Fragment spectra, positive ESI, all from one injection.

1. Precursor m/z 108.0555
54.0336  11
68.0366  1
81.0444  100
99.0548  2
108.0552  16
Likely formula C5H5N3 ([M+H]+, ion C5H6N3+). Elutes at 296 s. Energy setting: 35.
Possible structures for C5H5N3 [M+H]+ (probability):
- 2-(1H-imidazol-5-yl)acetonitrile, N#CCc1cnc[nH]1: 41%
- none of these: 59%
Peak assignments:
- 54.0336: C3H4N+ (C2H2N2 lost)
- 81.0444: C4H5N2+ (HCN lost)
- 108.0552: C5H6N3+ precursor

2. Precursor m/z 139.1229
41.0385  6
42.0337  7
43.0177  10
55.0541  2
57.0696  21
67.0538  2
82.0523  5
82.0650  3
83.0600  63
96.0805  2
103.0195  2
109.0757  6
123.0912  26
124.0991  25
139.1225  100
The ion is C8H15N2+. Elutes at 297 s. Energy setting: 35.
Peak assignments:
- 41.0385: C3H5+ (C5H10N2 lost)
- 42.0337: C2H4N+ (C6H11N lost)
- 57.0696: C4H9+ (C4H6N2 lost)
- 82.0650: C5H8N+ (C3H7N lost)
- 83.0600: C4H7N2+ (C4H8 lost)
- 109.0757: C6H9N2+ (C2H6 lost)
- 123.0912: C7H11N2+ (CH4 lost)
- 139.1225: C8H15N2+ precursor

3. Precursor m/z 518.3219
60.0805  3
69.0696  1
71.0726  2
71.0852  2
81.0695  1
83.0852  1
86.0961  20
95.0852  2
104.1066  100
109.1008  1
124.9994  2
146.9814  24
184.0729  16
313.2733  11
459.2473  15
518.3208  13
Lipid LPC 16:0 (C24H50NO7P, [M+Na]+), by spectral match. The spectrum gives chain length, not branching or attachment site. Elutes at 297 s. Energy setting: 35.
Peak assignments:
- 60.0805: C3H10N+
- 69.0696: C5H9+
- 71.0852: C5H11+
- 81.0695: C6H9+
- 83.0852: C6H11+
- 86.0961: C5H12N+
- 95.0852: C7H11+
- 104.1066: C5H14NO+
- 109.1008: C8H13+
- 146.9814: C2H5NaO4P+
- 313.2733: C19H37O3+
- 459.2473: C21H41NaO7P+ (C3H9N lost)
- 518.3208: C24H50NNaO7P+ precursor

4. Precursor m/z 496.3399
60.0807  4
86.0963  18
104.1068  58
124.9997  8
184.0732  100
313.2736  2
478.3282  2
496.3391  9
lysophosphatidylcholine; LPC 16:0; C24H50NO7P; [M+H]+. Branching and the place of the chain on the backbone are not determined. Elutes at 297 s. Energy setting: 35.
Peak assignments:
- 86.0963: C5H12N+
- 104.1068: C5H14NO+
- 124.9997: C2H6O4P+
- 184.0732: C5H15NO4P+
- 496.3391: C24H51NO7P+ precursor

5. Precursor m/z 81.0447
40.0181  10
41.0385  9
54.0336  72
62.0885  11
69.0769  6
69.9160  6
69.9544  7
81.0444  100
The ion is C4H5N2+. Possibly formed in the source. Elutes at 298 s. Energy setting: 35.
Peak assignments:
- 40.0181: C2H2N+ (C2H3N lost)
- 41.0385: C3H5+ (CN2 lost)
- 54.0336: C3H4N+ (HCN lost)
- 81.0444: C4H5N2+ precursor

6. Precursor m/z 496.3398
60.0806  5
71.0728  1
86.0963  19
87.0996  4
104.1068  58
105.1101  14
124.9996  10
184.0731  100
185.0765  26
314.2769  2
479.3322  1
Fragments are those of a lysophosphatidylcholine. Mass fits LPC 16:0, C24H50NO7P, as [M+H]+. The spectrum gives chain length, not branching or attachment site. Elutes at 298 s. Energy setting: 35.
Peak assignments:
- 60.0806: C3H10N+
- 86.0963: C5H12N+
- 104.1068: C5H14NO+
- 124.9996: C2H6O4P+
- 184.0731: C5H15NO4P+

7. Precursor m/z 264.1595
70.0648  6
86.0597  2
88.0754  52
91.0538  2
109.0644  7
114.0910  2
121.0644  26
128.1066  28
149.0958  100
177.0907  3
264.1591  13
The ion is C15H22NO3+. Likely class: Organooxygen compounds. Elutes at 299 s. Energy setting: 35.
Peak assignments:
- 70.0648: C4H8N+
- 88.0754: C4H10NO+
- 109.0644: C7H9O+
- 121.0644: C8H9O+
- 128.1066: C7H14NO+
- 149.0958: C10H13O+
- 264.1591: C15H22NO3+ precursor

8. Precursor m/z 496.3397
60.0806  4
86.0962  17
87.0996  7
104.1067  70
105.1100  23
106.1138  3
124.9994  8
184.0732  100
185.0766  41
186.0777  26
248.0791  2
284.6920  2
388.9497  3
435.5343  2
lysophosphatidylcholine; LPC 16:0; C24H50NO7P; [M+H]+. The spectrum gives chain length, not branching or attachment site. Elutes at 299 s. Energy setting: 35.
Peak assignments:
- 60.0806: C3H10N+
- 86.0962: C5H12N+
- 104.1067: C5H14NO+
- 124.9994: C2H6O4P+
- 184.0732: C5H15NO4P+

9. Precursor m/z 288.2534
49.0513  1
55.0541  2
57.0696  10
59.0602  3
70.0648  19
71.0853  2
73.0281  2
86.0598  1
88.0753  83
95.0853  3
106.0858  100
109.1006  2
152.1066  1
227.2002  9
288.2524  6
[M+H]+ of Lauryl diethanolamide (C16H33NO3); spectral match. CCCCCCCCCCCC(=O)N(CCO)CCO Chain isomers are possible. Elutes at 299 s. Energy setting: 35.
Peak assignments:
- 57.0696: C4H9+
- 70.0648: C4H8N+
- 71.0853: C5H11+
- 88.0753: C4H10NO+
- 95.0853: C7H11+
- 106.0858: C4H12NO2+
- 109.1006: C8H13+
- 227.2002: C14H27O2+ (C2H7NO lost)
- 288.2524: C16H34NO3+ precursor

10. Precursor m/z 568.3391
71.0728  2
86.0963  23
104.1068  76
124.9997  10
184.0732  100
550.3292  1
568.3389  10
Lipid: LPC 22:6 (C30H50NO7P, [M+H]+). Double-bond position and branching are not determined. Elutes at 300 s. Energy setting: 35.
Peak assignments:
- 86.0963: C5H12N+
- 104.1068: C5H14NO+
- 124.9997: C2H6O4P+
- 184.0732: C5H15NO4P+
- 568.3389: C30H51NO7P+ precursor

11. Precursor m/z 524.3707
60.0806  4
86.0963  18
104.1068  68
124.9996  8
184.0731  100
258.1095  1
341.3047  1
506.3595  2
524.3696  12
LPC 18:0, C26H54NO7P, [M+H]+; lysophosphatidylcholine by its class-specific fragments. Branching and the place of the chain on the backbone are not determined. Elutes at 300 s. Energy setting: 35.
Peak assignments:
- 60.0806: C3H10N+
- 86.0963: C5H12N+
- 104.1068: C5H14NO+
- 124.9996: C2H6O4P+
- 184.0731: C5H15NO4P+
- 524.3696: C26H55NO7P+ precursor

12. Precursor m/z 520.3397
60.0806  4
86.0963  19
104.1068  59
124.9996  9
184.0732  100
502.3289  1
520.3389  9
[M+H]+ of LPC 18:2, C26H50NO7P (rule-based lipid annotation). Elutes at 300 s. Energy setting: 35.
Peak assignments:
- 60.0806: C3H10N+
- 86.0963: C5H12N+
- 104.1068: C5H14NO+
- 124.9996: C2H6O4P+
- 184.0732: C5H15NO4P+
- 520.3389: C26H51NO7P+ precursor

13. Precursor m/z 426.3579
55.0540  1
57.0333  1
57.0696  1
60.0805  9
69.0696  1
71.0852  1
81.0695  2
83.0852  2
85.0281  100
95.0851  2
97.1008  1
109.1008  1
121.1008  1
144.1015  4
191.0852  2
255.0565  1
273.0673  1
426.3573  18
The ion is C25H48NO4+. Elutes at 300 s. Energy setting: 35.
Peak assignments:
- 60.0805: C3H10N+
- 85.0281: C4H5O2+
- 426.3573: C25H48NO4+ precursor

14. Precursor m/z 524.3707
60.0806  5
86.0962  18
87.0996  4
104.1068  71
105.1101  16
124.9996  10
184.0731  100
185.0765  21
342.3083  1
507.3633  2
lysophosphatidylcholine; LPC 18:0; C26H54NO7P; [M+H]+. Elutes at 300 s. Energy setting: 35.
Peak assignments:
- 60.0806: C3H10N+
- 86.0962: C5H12N+
- 104.1068: C5H14NO+
- 124.9996: C2H6O4P+
- 184.0731: C5H15NO4P+

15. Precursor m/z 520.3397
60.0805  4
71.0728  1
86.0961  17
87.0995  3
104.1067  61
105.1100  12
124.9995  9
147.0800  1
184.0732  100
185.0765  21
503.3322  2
[M+H]+ of LPC 18:2, C26H50NO7P (rule-based lipid annotation). Elutes at 301 s. Energy setting: 35.
Peak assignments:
- 86.0961: C5H12N+
- 104.1067: C5H14NO+
- 124.9995: C2H6O4P+
- 184.0732: C5H15NO4P+

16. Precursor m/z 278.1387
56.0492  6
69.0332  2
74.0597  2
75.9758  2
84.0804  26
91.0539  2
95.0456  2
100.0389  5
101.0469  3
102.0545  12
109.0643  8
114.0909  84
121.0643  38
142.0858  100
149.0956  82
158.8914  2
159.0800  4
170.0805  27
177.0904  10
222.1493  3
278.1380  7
Likely formula C15H19NO4 ([M+H]+, ion C15H20NO4+). Likely class: Carboxylic acids and derivatives. Elutes at 301 s. Energy setting: 35.
Peak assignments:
- 56.0492: C3H6N+
- 84.0804: C5H10N+
- 100.0389: C4H6NO2+
- 102.0545: C4H8NO2+
- 109.0643: C7H9O+
- 114.0909: C6H12NO+
- 121.0643: C8H9O+
- 142.0858: C7H12NO2+
- 149.0956: C10H13O+
- 159.0800: C11H11O+
- 170.0805: C8H12NO3+
- 177.0904: C11H13O2+
- 278.1380: C15H20NO4+ precursor

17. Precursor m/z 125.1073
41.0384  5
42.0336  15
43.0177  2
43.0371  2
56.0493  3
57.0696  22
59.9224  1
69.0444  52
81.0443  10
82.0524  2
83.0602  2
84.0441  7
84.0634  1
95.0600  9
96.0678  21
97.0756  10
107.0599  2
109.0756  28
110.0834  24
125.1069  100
The ion is C7H13N2+. Likely class: Azoles. Elutes at 301 s. Energy setting: 35.
Peak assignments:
- 41.0384: C3H5+ (C4H8N2 lost)
- 42.0336: C2H4N+ (C5H9N lost)
- 56.0493: C3H6N+ (C4H7N lost)
- 57.0696: C4H9+ (C3H4N2 lost)
- 69.0444: C3H5N2+ (C4H8 lost)
- 81.0443: C4H5N2+ (C3H8 lost)
- 83.0602: C4H7N2+ (C3H6 lost)
- 95.0600: C5H7N2+ (C2H6 lost)
- 97.0756: C5H9N2+ (C2H4 lost)
- 109.0756: C6H9N2+ (CH4 lost)
- 125.1069: C7H13N2+ precursor

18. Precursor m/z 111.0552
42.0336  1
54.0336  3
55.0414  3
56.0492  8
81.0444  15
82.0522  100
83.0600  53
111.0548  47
The ion is C5H7N2O+. Likely class: Azoles. Possibly formed in the source. Elutes at 301 s. Energy setting: 35.
Peak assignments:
- 56.0492: C3H6N+ (C2HNO lost)
- 81.0444: C4H5N2+ (CH2O lost)
- 83.0600: C4H7N2+ (CO lost)
- 111.0548: C5H7N2O+ precursor

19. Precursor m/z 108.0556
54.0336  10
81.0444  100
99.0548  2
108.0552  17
Likely formula C5H5N3 ([M+H]+, ion C5H6N3+). Elutes at 301 s. Energy setting: 35.
Possible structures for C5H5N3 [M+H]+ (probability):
- 2-(1H-imidazol-5-yl)acetonitrile, N#CCc1cnc[nH]1: 41%
- none of these: 59%
Peak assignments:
- 54.0336: C3H4N+ (C2H2N2 lost)
- 81.0444: C4H5N2+ (HCN lost)
- 108.0552: C5H6N3+ precursor

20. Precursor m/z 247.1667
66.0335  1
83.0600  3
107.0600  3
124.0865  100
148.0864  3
The ion is C12H19N6+. Elutes at 302 s. Energy setting: 35.
Peak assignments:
- 124.0865: C6H10N3+

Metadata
Species: Homo sapiens
MS platform: Thermo Orbitrap Fusion Lumos Tribrid
This injection: time: day 28 after CAR T infusion; method: HILIC positive; treatment: CD19 CAR T cell therapy; material: bone marrow serum; clinical group: leukemia, long-term responder to CD19 CAR T therapy; sample source: Bone marrow serum
Title: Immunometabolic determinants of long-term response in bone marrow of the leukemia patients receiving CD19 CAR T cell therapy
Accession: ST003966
